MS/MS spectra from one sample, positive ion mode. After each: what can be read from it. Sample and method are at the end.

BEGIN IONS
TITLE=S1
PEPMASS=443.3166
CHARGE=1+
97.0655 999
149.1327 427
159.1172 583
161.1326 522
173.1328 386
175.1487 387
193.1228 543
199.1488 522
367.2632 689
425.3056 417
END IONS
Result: Composition C28H43O4+; not identified further. Confidence 0.99. It comes off at 16.2 min.
Annotated peaks: 97.0655 C6H9O+; 149.1327 C11H17+; 159.1172 C12H15+; 161.1326 C12H17+; 173.1328 C13H17+; 175.1487 C13H19+; 193.1228 C12H17O2+; 199.1488 C15H19+; 367.2632 C25H35O2+ (loss of C3H8O2); 425.3056 C28H41O3+ (loss of H2O)

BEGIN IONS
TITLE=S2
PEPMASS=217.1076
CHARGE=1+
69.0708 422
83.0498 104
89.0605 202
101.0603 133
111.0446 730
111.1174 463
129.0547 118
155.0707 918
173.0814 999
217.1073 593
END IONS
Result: Ion formula probably C10H17O5+. Confidence 0.82. It comes off at 16.2 min.
Annotated peaks: 69.0708 C5H9+ (loss of C5H8O5); 83.0498 C5H7O+ (loss of C5H10O4); 89.0605 C4H9O2+ (loss of C6H8O3); 101.0603 C5H9O2+ (loss of C5H8O3); 111.0446 C6H7O2+ (loss of C4H10O3); 111.1174 C8H15+ (loss of C2H2O5); 129.0547 C6H9O3+ (loss of C4H8O2); 155.0707 C8H11O3+ (loss of C2H6O2); 173.0814 C8H13O4+ (loss of C2H4O); 217.1073 precursor

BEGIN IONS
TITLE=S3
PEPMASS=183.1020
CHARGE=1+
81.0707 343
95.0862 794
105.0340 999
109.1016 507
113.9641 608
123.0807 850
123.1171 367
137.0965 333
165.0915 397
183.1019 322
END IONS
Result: Likely formula C10H14O3 ([M+H]+, ion C10H15O3+). Confidence 0.97. It comes off at 16.2 min.
Annotated peaks: 81.0707 C6H9+ (loss of C4H6O3); 95.0862 C7H11+ (loss of C3H4O3); 105.0340 C7H5O+ (loss of C3H10O2); 109.1016 C8H13+ (loss of C2H2O3); 123.0807 C8H11O+ (loss of C2H4O2); 137.0965 C9H13O+ (loss of CH2O2); 165.0915 C10H13O2+ (loss of H2O); 183.1019 precursor

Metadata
Species: Mus musculus
Acquired on: Q-Exactive
Preparation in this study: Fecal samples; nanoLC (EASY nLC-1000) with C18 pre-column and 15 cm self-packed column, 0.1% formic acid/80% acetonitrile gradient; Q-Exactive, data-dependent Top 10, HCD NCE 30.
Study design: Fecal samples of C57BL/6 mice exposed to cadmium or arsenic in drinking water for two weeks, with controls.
Sample: strain: C57BL/6; method: nanoLC Q-Exactive positive DDA; medium: drinking water; material: feces; time: 2 weeks exposure
Title: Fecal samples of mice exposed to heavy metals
